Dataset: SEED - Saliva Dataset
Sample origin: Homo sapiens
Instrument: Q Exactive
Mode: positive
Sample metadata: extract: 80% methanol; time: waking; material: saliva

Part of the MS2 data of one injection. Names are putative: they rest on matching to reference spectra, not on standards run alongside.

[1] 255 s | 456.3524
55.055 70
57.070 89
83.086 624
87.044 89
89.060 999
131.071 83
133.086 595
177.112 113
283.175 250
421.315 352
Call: Ion C22H50NO8+, likely [M+NH4]+ of C22H46O8; structure open. Class: Organooxygen compounds. (p = 0.99).
Chance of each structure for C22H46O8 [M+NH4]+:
- CCCCCCCCC(O)COCCOCCOCCOCCOCCOCCO, p=0.30
- other, p=0.70
Assigned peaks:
- 421.315 C22H45O7+ (H2O + NH3 lost)
- 283.175 C12H27O7+ (C10H23NO lost)
- 177.112 C8H17O4+
- 133.086 C6H13O3+
- 89.060 C4H9O2+
- 87.044 C4H7O2+
- 83.086 C6H11+
- 57.070 C4H9+
- 55.055 C4H7+

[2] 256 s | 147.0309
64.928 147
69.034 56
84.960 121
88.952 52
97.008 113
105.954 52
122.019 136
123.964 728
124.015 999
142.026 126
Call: Unknown.

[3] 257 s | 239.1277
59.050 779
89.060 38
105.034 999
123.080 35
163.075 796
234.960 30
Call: Ion C13H19O4+, likely [M+H]+ of C13H18O4; structure open. (p = 0.98).
Chance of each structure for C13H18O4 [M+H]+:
- 2-[2-(2-methoxyethoxy)ethoxy]-1-phenylethanone, COCCOCCOCC(=O)c1ccccc1, p=0.14
- 1-(2-hydroxypropoxy)propan-2-yl benzoate, CC(O)COCC(C)OC(=O)c1ccccc1, p=0.09
- other, p=0.77
Assigned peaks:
- 163.075 C10H11O2+ (C3H8O2 lost)
- 105.034 C7H5O+ (C6H14O3 lost)
- 59.050 C3H7O+ (C10H12O3 lost)

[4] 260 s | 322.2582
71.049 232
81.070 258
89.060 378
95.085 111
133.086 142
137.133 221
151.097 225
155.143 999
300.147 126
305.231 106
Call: Ion C16H36NO5+, likely [M+NH4]+ of C16H32O5; structure open. Class: Organooxygen compounds. (p = 0.95).
Chance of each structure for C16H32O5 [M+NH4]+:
- CCCCCCCC(=O)CCOCCOCCOCCO (in silico), p=0.06
- CC(=O)CCCCCCCCOCCOCCOCCO (in silico), p=0.04
- O=CCCCCCCCCCOCCOCCOCCO (in silico), p=0.03
- other, p=0.87
Assigned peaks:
- 305.231 C16H33O5+ (NH3 lost)
- 155.143 C10H19O+ (C6H17NO4 lost)
- 151.097 C6H15O4+ (C10H21NO lost)
- 137.133 C10H17+ (C6H19NO5 lost)
- 133.086 C6H13O3+ (C10H23NO2 lost)
- 95.085 C7H11+
- 89.060 C4H9O2+
- 81.070 C6H9+
- 71.049 C4H7O+

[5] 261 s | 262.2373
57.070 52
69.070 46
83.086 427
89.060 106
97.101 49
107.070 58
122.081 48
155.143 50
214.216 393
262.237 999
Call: Composition C14H32NO3+; not identified further. Class: Prenol lipids. (p = 0.99).
Assigned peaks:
- 262.237 precursor
- 214.216 C13H28NO+ (CH4O2 lost)
- 107.070 C4H11O3+ (C10H21N lost)
- 97.101 C7H13+ (C7H19NO3 lost)
- 83.086 C6H11+ (C8H21NO3 lost)
- 69.070 C5H9+ (C9H23NO3 lost)
- 57.070 C4H9+

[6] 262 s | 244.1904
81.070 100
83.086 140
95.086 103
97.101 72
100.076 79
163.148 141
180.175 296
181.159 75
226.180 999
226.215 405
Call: Ion C13H26NO3+, likely [M+H]+ of C13H25NO3; structure open. Class: Fatty Acyls. (p = 0.96).
Chance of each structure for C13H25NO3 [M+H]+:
- 13-amino-13-oxotridecanoic acid, NC(=O)CCCCCCCCCCCC(=O)O (in silico), p=0.21
- other, p=0.79
Assigned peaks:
- 226.180 C13H24NO2+ (H2O lost)
- 181.159 C12H21O+ (CH5NO2 lost)
- 180.175 C12H22N+ (CH2O2 + H2O lost)
- 163.148 C12H19+ (CH7NO3 lost)
- 100.076 C5H10NO+ (C8H16O2 lost)
- 97.101 C7H13+ (C6H13NO3 lost)
- 95.086 C7H11+ (C6H15NO3 lost)
- 83.086 C6H11+ (C7H15NO3 lost)
- 81.070 C6H9+ (C7H17NO3 lost)

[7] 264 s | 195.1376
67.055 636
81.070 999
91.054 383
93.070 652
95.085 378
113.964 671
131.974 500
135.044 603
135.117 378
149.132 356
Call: Composition C12H19O2+; not identified further. (p = 1.00).
Assigned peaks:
- 149.132 C11H17+ (CH2O2 lost)
- 135.117 C10H15+ (C2H4O2 lost)
- 95.085 C7H11+ (C5H8O2 lost)
- 93.070 C7H9+ (C5H10O2 lost)
- 91.054 C7H7+ (C5H12O2 lost)
- 81.070 C6H9+ (C6H10O2 lost)
- 67.055 C5H7+ (C7H12O2 lost)

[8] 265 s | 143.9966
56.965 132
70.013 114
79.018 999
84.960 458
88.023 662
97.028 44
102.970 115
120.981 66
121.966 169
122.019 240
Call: Unknown.

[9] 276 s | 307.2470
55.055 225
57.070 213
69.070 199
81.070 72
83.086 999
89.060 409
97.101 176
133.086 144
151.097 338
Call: Ion C16H35O5+, likely [M+H]+ of C16H34O5; structure open. (p = 0.92).
Chance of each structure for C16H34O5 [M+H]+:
- 10-[2-[2-(2-hydroxyethoxy)ethoxy]ethoxy]decan-1-ol, OCCCCCCCCCCOCCOCCOCCO (in silico), p=0.13
- other, p=0.87
Assigned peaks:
- 151.097 C6H15O4+ (C10H20O lost)
- 133.086 C6H13O3+ (C10H22O2 lost)
- 97.101 C7H13+
- 89.060 C4H9O2+
- 83.086 C6H11+
- 81.070 C6H9+
- 69.070 C5H9+
- 57.070 C4H9+
- 55.055 C4H7+

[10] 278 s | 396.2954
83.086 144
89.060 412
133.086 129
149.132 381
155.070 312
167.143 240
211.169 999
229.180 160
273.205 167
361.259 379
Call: Ion C19H42NO7+, likely [M+NH4]+ of C19H38O7; structure open. (p = 0.97).
Chance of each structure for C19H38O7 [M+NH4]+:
- O=C(CCCCCCCCCCO)OCCOCCOCCOCCO (in silico), p=0.12
- other, p=0.88
Assigned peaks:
- 361.259 C19H37O6+ (H2O + NH3 lost)
- 211.169 C13H23O2+ (C6H19NO5 lost)
- 167.143 C11H19O+
- 155.070 C8H11O3+
- 149.132 C11H17+
- 133.086 C6H13O3+
- 89.060 C4H9O2+
- 83.086 C6H11+

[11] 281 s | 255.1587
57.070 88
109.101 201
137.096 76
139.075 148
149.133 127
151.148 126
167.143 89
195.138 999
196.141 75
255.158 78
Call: Ion C14H23O4+, likely [M+H]+ of C14H22O4; structure open. (p = 0.91).
Assigned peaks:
- 255.158 precursor
- 195.138 C12H19O2+ (C2H4O2 lost)
- 167.143 C11H19O+ (C3H4O3 lost)
- 151.148 C11H19+ (C3H4O4 lost)
- 149.133 C11H17+ (C3H6O4 lost)
- 139.075 C8H11O2+ (C6H12O2 lost)
- 137.096 C9H13O+ (C5H10O3 lost)
- 109.101 C8H13+ (C6H10O4 lost)
- 57.070 C4H9+ (C10H14O4 lost)

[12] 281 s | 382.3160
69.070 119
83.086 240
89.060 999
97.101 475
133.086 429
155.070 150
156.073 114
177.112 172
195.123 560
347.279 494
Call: Ion C19H44NO6+, likely [M+NH4]+ of C19H40O6; structure open. (p = 0.99).
Chance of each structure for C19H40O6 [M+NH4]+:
- CCCCCCCCCC(O)COCCOCCOCCOCCO, p=0.13
- other, p=0.87
Assigned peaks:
- 347.279 C19H39O5+ (H2O + NH3 lost)
- 195.123 C8H19O5+ (C11H25NO lost)
- 177.112 C8H17O4+
- 155.070 C8H11O3+
- 133.086 C6H13O3+
- 97.101 C7H13+
- 89.060 C4H9O2+
- 83.086 C6H11+
- 69.070 C5H9+

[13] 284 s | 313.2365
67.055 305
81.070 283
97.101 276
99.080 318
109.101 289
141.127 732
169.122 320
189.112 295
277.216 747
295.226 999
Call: Composition C18H33O4+; not identified further. (p = 1.00).
Assigned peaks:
- 295.226 C18H31O3+ (H2O lost)
- 277.216 C18H29O2+ (2 H2O lost)
- 189.112 C9H17O4+ (C9H16 lost)
- 169.122 C10H17O2+ (C8H16O2 lost)
- 141.127 C9H17O+ (C9H16O3 lost)
- 109.101 C8H13+
- 99.080 C6H11O+
- 97.101 C7H13+
- 81.070 C6H9+
- 67.055 C5H7+

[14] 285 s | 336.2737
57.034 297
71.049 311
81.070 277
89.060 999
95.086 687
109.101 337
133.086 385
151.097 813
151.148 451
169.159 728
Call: Ion C17H38NO5+, likely [M+NH4]+ of C17H34O5; structure open. (p = 0.97).
Assigned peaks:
- 169.159 C11H21O+ (C6H17NO4 lost)
- 151.148 C11H19+ (C6H19NO5 lost)
- 151.097 C6H15O4+ (C11H23NO lost)
- 109.101 C8H13+
- 95.086 C7H11+
- 81.070 C6H9+
- 71.049 C4H7O+
- 57.034 C3H5O+

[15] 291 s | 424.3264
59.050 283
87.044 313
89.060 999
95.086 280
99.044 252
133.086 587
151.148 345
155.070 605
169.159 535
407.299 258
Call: Ion C21H46NO7+, likely [M+NH4]+ of C21H42O7; structure open. (p = 0.95).
Assigned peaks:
- 407.299 C21H43O7+ (NH3 lost)
- 169.159 C11H21O+
- 155.070 C8H11O3+
- 151.148 C11H19+
- 133.086 C6H13O3+
- 99.044 C5H7O2+
- 95.086 C7H11+
- 89.060 C4H9O2+
- 87.044 C4H7O2+
- 59.050 C3H7O+

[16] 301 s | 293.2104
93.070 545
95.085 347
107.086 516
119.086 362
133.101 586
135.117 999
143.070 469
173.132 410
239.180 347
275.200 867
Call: Composition C18H29O3+; not identified further. (p = 1.00).
Assigned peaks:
- 275.200 C18H27O2+ (H2O lost)
- 239.180 C18H23+ (3 H2O lost)
- 173.132 C13H17+ (C5H12O3 lost)
- 143.070 C7H11O3+ (C11H18 lost)
- 135.117 C10H15+ (C8H14O3 lost)
- 133.101 C10H13+ (C8H16O3 lost)
- 119.086 C9H11+ (C9H18O3 lost)
- 107.086 C8H11+ (C10H18O3 lost)
- 95.085 C7H11+ (C11H18O3 lost)
- 93.070 C7H9+

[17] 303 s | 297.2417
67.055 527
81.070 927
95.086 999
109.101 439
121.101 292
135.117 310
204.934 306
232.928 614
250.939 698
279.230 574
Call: Composition C18H33O3+; not identified further. (p = 1.00).
Assigned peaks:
- 135.117 C10H15+ (C8H18O3 lost)
- 121.101 C9H13+ (C9H20O3 lost)
- 109.101 C8H13+ (C10H20O3 lost)
- 95.086 C7H11+
- 81.070 C6H9+
- 67.055 C5H7+

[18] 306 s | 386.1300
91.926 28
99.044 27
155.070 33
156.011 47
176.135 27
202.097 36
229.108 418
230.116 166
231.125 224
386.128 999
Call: Ion C18H20N5O3S+, likely [M+H]+ of C18H19N5O3S; structure open. Class: Benzene and substituted derivatives. (p = 0.96).
Chance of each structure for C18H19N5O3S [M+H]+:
- Nc1ccc(S(=O)(=O)Nc2nc3ccccc3nc2N2CCOCC2)cc1, p=0.11
- other, p=0.89
Assigned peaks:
- 386.128 precursor
- 231.125 C12H15N4O+ (C6H5NO2S lost)
- 230.116 C12H14N4O+•
- 229.108 C12H13N4O+ (C6H7NO2S lost)
- 202.097 C11H12N3O+ (C7H8N2O2S lost)
- 156.011 C6H6NO2S+
- 155.070 C8H11O3+
- 99.044 C5H7O2+

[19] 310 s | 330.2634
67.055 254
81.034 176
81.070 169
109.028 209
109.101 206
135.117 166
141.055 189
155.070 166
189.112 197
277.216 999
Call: Composition C18H36NO4+; not identified further. (p = 0.97).
Assigned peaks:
- 277.216 C18H29O2+ (2 H2O + NH3 lost)
- 189.112 C9H17O4+ (C9H19N lost)
- 155.070 C8H11O3+ (C10H25NO lost)
- 141.055 C7H9O3+ (C11H27NO lost)
- 135.117 C10H15+ (C8H21NO4 lost)
- 109.101 C8H13+
- 109.028 C6H5O2+
- 81.070 C6H9+
- 81.034 C5H5O+
- 67.055 C5H7+

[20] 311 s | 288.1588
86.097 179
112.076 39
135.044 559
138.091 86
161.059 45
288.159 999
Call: [M+H]+, C17H21NO3, O=C(C=CCCc1ccc2c(c1)OCO2)N1CCCCC1, Piperanine [level 2]. Belongs to Organoheterocyclic compounds / Benzodioxoles.
Assigned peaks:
- 288.159 precursor
- 161.059 C10H9O2+ (C7H13NO lost)
- 138.091 C8H12NO+ (C9H10O2 lost)
- 135.044 C8H7O2+ methylenedioxybenzyl or methoxybenzoyl
- 112.076 C6H10NO+ (C11H12O2 lost)
- 86.097 C5H12N+

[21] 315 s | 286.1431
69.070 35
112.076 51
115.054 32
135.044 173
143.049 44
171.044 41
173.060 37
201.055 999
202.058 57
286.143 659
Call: Neutral formula C17H19NO3 ([M+H]+); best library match Piperine, SMILES O=C(C=CC=Cc1ccc2c(c1)OCO2)N1CCCCC1. Class: Alkaloids and derivatives.
Assigned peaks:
- 286.143 precursor
- 201.055 C12H9O3+ (C5H11N lost)
- 173.060 C11H9O2+ (C6H11NO lost)
- 171.044 C11H7O2+ (C6H13NO lost)
- 143.049 C10H7O+ (C7H13NO2 lost)
- 135.044 C8H7O2+ (C9H13NO lost)
- 115.054 C9H7+ (C8H13NO3 lost)
- 112.076 C6H10NO+ (C11H10O2 lost)
- 69.070 C5H9+

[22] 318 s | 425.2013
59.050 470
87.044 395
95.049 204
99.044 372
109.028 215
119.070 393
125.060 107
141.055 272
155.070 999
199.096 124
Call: Tentative composition C18H33O11+. (p = 0.71).
Assigned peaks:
- 199.096 C10H15O4+
- 155.070 C8H11O3+
- 141.055 C7H9O3+
- 125.060 C7H9O2+
- 119.070 C5H11O3+
- 109.028 C6H5O2+
- 99.044 C5H7O2+
- 95.049 C6H7O+
- 87.044 C4H7O2+
- 59.050 C3H7O+

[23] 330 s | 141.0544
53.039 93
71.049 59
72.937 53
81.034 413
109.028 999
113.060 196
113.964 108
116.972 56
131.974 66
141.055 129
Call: Composition C7H9O3+; not identified further. (p = 1.00).
Assigned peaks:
- 141.055 precursor
- 113.060 C6H9O2+ (CO lost)
- 109.028 C6H5O2+ (CH4O lost)
- 81.034 C5H5O+ (C2H4O2 lost)
- 71.049 C4H7O+ (C3H2O2 lost)
- 53.039 C4H5+ (C3H4O3 lost)

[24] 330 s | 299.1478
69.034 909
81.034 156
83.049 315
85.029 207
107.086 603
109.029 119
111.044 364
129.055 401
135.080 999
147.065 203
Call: Ion C15H23O6+, likely [M+H]+ of C15H22O6; structure open. (p = 0.98).
Chance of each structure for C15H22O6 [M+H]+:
- Cc1ccc(C2OCC(O)C(C(O)C(O)CO)O2)cc1C, p=0.14
- Cc1ccc(C2OC(CO)C(O)C(C(O)CO)O2)cc1C, p=0.11
- Cc1ccc(C2OCC(O)C(C(O)C(O)CO)O2)c(C)c1, p=0.05
- other, p=0.70
Assigned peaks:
- 147.065 C6H11O4+ (C9H12O2 lost)
- 135.080 C9H11O+ (C6H12O5 lost)
- 129.055 C6H9O3+ (C9H14O3 lost)
- 111.044 C6H7O2+ (C9H16O4 lost)
- 109.029 C6H5O2+ (C9H18O4 lost)
- 107.086 C8H11+ (C7H12O6 lost)
- 85.029 C4H5O2+
- 83.049 C5H7O+
- 81.034 C5H5O+
- 69.034 C4H5O+

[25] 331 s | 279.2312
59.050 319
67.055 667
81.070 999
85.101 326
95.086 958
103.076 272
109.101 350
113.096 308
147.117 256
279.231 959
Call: Composition C18H31O2+; not identified further. Class: Fatty Acyls. (p = 1.00).
Assigned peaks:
- 279.231 precursor
- 147.117 C11H15+ (C7H16O2 lost)
- 113.096 C7H13O+ (C11H18O lost)
- 109.101 C8H13+ (C10H18O2 lost)
- 103.076 C5H11O2+ (C13H20 lost)
- 95.086 C7H11+ (C11H20O2 lost)
- 85.101 C6H13+ (C12H18O2 lost)
- 81.070 C6H9+ (C12H22O2 lost)
- 67.055 C5H7+
- 59.050 C3H7O+

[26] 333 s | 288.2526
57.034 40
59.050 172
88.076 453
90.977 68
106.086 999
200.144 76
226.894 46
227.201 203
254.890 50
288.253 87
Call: Lauryl diethanolamide, CCCCCCCCCCCC(=O)N(CCO)CCO or a close isomer (C16H33NO3, [M+H]+). Class: Fatty Acyls. (p = 0.96).
Chance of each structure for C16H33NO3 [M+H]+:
- Lauryl diethanolamide, CCCCCCCCCCCC(=O)N(CCO)CCO, p=0.15
- other, p=0.85
Assigned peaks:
- 288.253 precursor
- 227.201 C14H27O2+ (C2H7NO lost)
- 106.086 C4H12NO2+ (C12H22O lost)
- 88.076 C4H10NO+
- 59.050 C3H7O+

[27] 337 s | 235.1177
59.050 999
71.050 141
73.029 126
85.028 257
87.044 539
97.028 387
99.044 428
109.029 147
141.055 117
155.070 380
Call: Composition C10H19O6+; not identified further. (p = 0.99).
Assigned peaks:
- 155.070 C8H11O3+ (C2H8O3 lost)
- 141.055 C7H9O3+ (C3H10O3 lost)
- 109.029 C6H5O2+ (C4H14O4 lost)
- 99.044 C5H7O2+ (C5H12O4 lost)
- 97.028 C5H5O2+ (C5H14O4 lost)
- 87.044 C4H7O2+ (C6H12O4 lost)
- 85.028 C4H5O2+ (C6H14O4 lost)
- 73.029 C3H5O2+ (C7H14O4 lost)
- 71.050 C4H7O+ (C6H12O5 lost)
- 59.050 C3H7O+ (C7H12O5 lost)

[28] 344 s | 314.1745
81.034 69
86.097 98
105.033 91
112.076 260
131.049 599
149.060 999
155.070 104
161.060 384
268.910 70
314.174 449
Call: Composition C19H24NO3+; not identified further. Class: Benzodioxoles. (p = 0.99).
Assigned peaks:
- 314.174 precursor
- 161.060 C10H9O2+ (C9H15NO lost)
- 155.070 C8H11O3+ (C11H13N lost)
- 149.060 C9H9O2+ (C10H15NO lost)
- 131.049 C9H7O+ (C10H17NO2 lost)
- 112.076 C6H10NO+
- 105.033 C7H5O+
- 86.097 C5H12N+
- 81.034 C5H5O+

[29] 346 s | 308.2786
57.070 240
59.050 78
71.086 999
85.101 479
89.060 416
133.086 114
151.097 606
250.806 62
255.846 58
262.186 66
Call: Ion C16H38NO4+, likely [M+NH4]+ of C16H34O4; structure open. Class: Organooxygen compounds. (p = 0.93).
Chance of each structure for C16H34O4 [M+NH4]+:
- 2-[2-(2-decoxyethoxy)ethoxy]ethanol, CCCCCCCCCCOCCOCCOCCO, p=0.49
- 2-[2-[2-(8-methylnonoxy)ethoxy]ethoxy]ethanol, CC(C)CCCCCCCOCCOCCOCCO, p=0.14
- 2-[2-[2-(3-methylnonoxy)ethoxy]ethoxy]ethanol, CCCCCCC(C)CCOCCOCCOCCO, p=0.06
- 2-[2-[2-(7-methylnonoxy)ethoxy]ethoxy]ethanol, CCC(C)CCCCCCOCCOCCOCCO, p=0.04
- other, p=0.27
Assigned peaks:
- 151.097 C6H15O4+ (C10H23N lost)
- 85.101 C6H13+
- 71.086 C5H11+
- 59.050 C3H7O+
- 57.070 C4H9+

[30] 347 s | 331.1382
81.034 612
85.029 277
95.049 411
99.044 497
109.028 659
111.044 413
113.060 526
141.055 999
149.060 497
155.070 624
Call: Tentative composition C15H23O8+. (p = 0.59).
Assigned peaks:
- 155.070 C8H11O3+ (C7H12O5 lost)
- 149.060 C9H9O2+ (C6H14O6 lost)
- 141.055 C7H9O3+ (C8H14O5 lost)
- 113.060 C6H9O2+
- 111.044 C6H7O2+
- 109.028 C6H5O2+
- 99.044 C5H7O2+
- 95.049 C6H7O+
- 85.029 C4H5O2+
- 81.034 C5H5O+

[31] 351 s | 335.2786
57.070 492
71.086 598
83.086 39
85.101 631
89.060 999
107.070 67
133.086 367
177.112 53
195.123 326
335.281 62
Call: Composition C18H39O5+; not identified further. Class: Organooxygen compounds. (p = 1.00).
Assigned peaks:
- 335.281 precursor
- 195.123 C8H19O5+ (C10H20 lost)
- 107.070 C4H11O3+
- 85.101 C6H13+
- 71.086 C5H11+
- 57.070 C4H9+

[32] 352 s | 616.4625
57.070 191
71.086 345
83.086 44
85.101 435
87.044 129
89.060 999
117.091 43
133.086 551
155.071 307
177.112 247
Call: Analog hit: Polidocanol | CCCCCCCCCCCCOCCOCCOCCOCCOCCOCCOCCOCCOCCO | [M+NH4]+ | delta +15.9949 | +O. That gives C30H62O11 ([M+NH4]+). Reads as an extra oxygen (hydroxylated or oxidized form). The formula is firmer than the structure.
Assigned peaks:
- 177.112 C8H17O4+
- 133.086 C6H13O3+
- 117.091 C6H13O2+
- 89.060 C4H9O2+
- 87.044 C4H7O2+
- 85.101 C6H13+
- 83.086 C6H11+
- 71.086 C5H11+
- 57.070 C4H9+

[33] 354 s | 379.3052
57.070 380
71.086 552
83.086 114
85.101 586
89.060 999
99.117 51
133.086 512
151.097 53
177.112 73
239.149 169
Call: Composition C20H43O6+; not identified further. Class: Organooxygen compounds. (p = 1.00).
Assigned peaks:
- 239.149 C10H23O6+ (C10H20 lost)
- 177.112 C8H17O4+
- 151.097 C6H15O4+
- 133.086 C6H13O3+
- 99.117 C7H15+
- 89.060 C4H9O2+
- 85.101 C6H13+
- 83.086 C6H11+
- 71.086 C5H11+
- 57.070 C4H9+

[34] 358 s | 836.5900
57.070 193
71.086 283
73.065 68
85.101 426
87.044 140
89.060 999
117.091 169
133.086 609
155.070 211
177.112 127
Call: Ion C40H86NO16+, likely [M+NH4]+ of C40H82O16; structure open. Class: Organooxygen compounds. (p = 0.91).
Chance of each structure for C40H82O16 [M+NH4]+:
- CCCCCCCCCCOCCOCCOCCOCCOCCOCCOCCOCCOCCOCCOCCOCCOCCOCCOCCO, p=0.48
- other, p=0.52
Assigned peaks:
- 177.112 C8H17O4+
- 155.070 C8H11O3+
- 133.086 C6H13O3+
- 117.091 C6H13O2+
- 89.060 C4H9O2+
- 87.044 C4H7O2+
- 85.101 C6H13+
- 73.065 C4H9O+
- 71.086 C5H11+
- 57.070 C4H9+

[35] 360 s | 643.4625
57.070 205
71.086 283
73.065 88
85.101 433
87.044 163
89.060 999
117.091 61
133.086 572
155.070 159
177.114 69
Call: Ion C32H67O12+, likely [M+H]+ of C32H66O12; structure open. Class: Organooxygen compounds. (p = 0.97).
Chance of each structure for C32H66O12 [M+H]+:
- CCCCCCCCCCOCCOCCOCCOCCOCCOCCOCCOCCOCCOCCOCCO, p=0.49
- other, p=0.51
Assigned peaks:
- 155.070 C8H11O3+
- 133.086 C6H13O3+
- 117.091 C6H13O2+
- 89.060 C4H9O2+
- 87.044 C4H7O2+
- 85.101 C6H13+
- 73.065 C4H9O+
- 71.086 C5H11+
- 57.070 C4H9+

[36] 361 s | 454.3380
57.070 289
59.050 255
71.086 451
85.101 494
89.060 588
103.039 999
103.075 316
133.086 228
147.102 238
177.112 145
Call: Ion C22H48NO8+, likely [M+NH4]+ of C22H44O8; structure open. Class: Carboxylic acids and derivatives. (p = 0.99).
Chance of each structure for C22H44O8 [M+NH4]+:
- CCCCCCCCCCOCCOCCOCCOCCOCCOCC(=O)O, p=0.24
- other, p=0.76
Assigned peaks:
- 177.112 C8H17O4+
- 147.102 C7H15O3+
- 133.086 C6H13O3+
- 103.075 C5H11O2+
- 103.039 C4H7O3+
- 89.060 C4H9O2+
- 85.101 C6H13+
- 71.086 C5H11+
- 59.050 C3H7O+
- 57.070 C4H9+

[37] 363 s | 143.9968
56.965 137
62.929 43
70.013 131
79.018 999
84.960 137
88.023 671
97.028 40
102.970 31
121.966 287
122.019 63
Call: No confident match or formula.

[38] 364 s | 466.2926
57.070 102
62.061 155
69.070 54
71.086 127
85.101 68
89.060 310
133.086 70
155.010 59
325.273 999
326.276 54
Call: Level 3: LPE 17:1 | C22H44NO7P | [M+H]+.
Assigned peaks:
- 325.273 C20H37O3+ (C2H8NO4P lost)
- 155.010 C3H8O5P+
- 133.086 C6H13O3+
- 89.060 C4H9O2+
- 85.101 C6H13+
- 71.086 C5H11+
- 69.070 C5H9+
- 62.061 C2H8NO+
- 57.070 C4H9+
